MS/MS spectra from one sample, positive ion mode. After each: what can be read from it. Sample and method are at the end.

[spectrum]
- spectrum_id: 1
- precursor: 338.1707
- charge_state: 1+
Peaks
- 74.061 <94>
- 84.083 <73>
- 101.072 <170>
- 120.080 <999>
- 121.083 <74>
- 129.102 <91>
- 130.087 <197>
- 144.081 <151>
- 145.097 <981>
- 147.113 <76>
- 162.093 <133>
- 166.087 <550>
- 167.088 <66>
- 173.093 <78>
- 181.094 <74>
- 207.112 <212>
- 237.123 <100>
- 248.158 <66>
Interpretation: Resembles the [M+H]+ spectrum of H-Thr-Phe-OH (CC(O)C(N)C(=O)NC(Cc1ccccc1)C(=O)O, m/z 267.1339); the precursor differs by +C3H5NO. 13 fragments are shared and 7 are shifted. Ion C16H24N3O5+, neutral C16H23N3O5. The formula is firmer than the structure. Retention 1.8 min.

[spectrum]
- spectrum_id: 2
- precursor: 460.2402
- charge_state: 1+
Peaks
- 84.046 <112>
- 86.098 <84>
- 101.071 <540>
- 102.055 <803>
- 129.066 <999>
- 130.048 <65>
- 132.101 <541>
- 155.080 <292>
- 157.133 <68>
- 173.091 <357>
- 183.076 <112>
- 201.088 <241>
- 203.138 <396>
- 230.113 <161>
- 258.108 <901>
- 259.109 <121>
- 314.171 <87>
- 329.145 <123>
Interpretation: Ion C19H34N5O8+, likely [M+H]+ of C19H33N5O8; structure open. Retention 1.9 min.

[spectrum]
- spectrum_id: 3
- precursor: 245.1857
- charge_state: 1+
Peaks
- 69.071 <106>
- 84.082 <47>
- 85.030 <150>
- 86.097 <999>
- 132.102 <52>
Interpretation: Level 3: C12H24N2O3 | [M+H]+ | Leucylleucine or isomer | CC(C)CC(N)C(=O)NC(CC(C)C)C(=O)O Ambiguous: H-Leu-Ile-OH (CCC(C)C(NC(=O)C(N)CC(C)C)C(=O)O) fits too. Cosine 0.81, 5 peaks. Retention 1.9 min.

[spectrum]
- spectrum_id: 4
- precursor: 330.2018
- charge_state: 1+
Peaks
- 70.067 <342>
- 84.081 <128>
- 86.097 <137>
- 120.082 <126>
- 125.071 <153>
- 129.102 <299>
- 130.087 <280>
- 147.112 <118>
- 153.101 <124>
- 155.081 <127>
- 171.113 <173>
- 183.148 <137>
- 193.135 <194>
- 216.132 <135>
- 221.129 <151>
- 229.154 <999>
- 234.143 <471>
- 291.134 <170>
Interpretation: Ion C15H28N3O5+, likely [M+H]+ of C15H27N3O5; structure open. Retention 1.7 min.
Chance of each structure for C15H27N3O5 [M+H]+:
- 0.14 Thr-Pro-Ile, CCC(C)C(NC(=O)C1CCCN1C(=O)C(N)C(C)O)C(=O)O
- 0.07 Thr-Pro-Leu, CC(C)CC(NC(=O)C1CCCN1C(=O)C(N)C(C)O)C(=O)O
- 0.79 none of these

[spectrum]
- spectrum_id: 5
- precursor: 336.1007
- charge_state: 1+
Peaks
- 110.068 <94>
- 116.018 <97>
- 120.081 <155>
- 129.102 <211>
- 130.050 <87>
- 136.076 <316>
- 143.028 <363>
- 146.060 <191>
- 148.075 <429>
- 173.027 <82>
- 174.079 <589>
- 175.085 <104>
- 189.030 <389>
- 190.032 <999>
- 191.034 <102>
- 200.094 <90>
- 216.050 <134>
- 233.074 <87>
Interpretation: Ion C15H18N3O4S+, likely [M+H]+ of C15H17N3O4S; structure open. Retention 2.1 min.
Chance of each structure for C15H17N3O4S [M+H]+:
- 0.23 O=C(O)CNC(=O)C1CSC(Cc2c[nH]c3ccc(O)cc23)N1 (in silico)
- 0.77 none of these

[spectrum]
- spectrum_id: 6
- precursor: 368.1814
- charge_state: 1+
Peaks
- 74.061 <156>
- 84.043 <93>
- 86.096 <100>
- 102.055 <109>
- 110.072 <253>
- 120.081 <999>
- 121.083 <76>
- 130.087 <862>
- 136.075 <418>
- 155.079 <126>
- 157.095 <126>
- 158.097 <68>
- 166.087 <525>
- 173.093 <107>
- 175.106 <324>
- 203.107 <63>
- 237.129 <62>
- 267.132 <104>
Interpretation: Ion C17H26N3O6+, likely [M+H]+ of C17H25N3O6; structure open. Retention 1.8 min.
Chance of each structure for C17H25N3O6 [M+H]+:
- 0.07 Thr-Thr-Phe, CC(O)C(N)C(=O)NC(C(=O)NC(Cc1ccccc1)C(=O)O)C(C)O
- 0.05 Thr-Phe-Thr, CC(O)C(N)C(=O)NC(Cc1ccccc1)C(=O)NC(C(=O)O)C(C)O
- 0.88 none of these

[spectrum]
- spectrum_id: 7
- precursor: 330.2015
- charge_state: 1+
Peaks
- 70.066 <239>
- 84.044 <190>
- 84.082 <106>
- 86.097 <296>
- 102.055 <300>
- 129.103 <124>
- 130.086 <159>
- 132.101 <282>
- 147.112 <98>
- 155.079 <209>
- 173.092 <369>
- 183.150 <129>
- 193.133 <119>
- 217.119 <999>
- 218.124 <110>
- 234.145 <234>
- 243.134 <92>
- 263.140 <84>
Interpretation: Ion C15H28N3O5+, likely [M+H]+ of C15H27N3O5; structure open. Retention 1.2 min.
Chance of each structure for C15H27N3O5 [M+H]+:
- 0.08 Ile-Pro-Thr, CCC(C)C(N)C(=O)N1CCCC1C(=O)NC(C(=O)O)C(C)O
- 0.04 Leu-Thr-Pro, CC(C)CC(N)C(=O)NC(C(=O)N1CCCC1C(=O)O)C(C)O
- 0.88 none of these

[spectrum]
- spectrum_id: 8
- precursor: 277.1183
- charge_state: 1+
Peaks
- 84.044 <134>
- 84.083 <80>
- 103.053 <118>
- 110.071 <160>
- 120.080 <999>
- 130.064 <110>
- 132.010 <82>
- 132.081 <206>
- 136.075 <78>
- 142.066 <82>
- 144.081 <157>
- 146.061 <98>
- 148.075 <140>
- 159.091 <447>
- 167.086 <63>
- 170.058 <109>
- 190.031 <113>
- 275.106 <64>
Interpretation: Ion formula C14H17N2O4+; adduct and structure open. Class: Carboxylic acids and derivatives. Retention 1.1 min.

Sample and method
Source: Mus musculus
MS platform: impact
Method: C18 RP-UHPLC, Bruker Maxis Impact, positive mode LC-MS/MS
Keywords: GNPS, Metabolomics, mus musculus
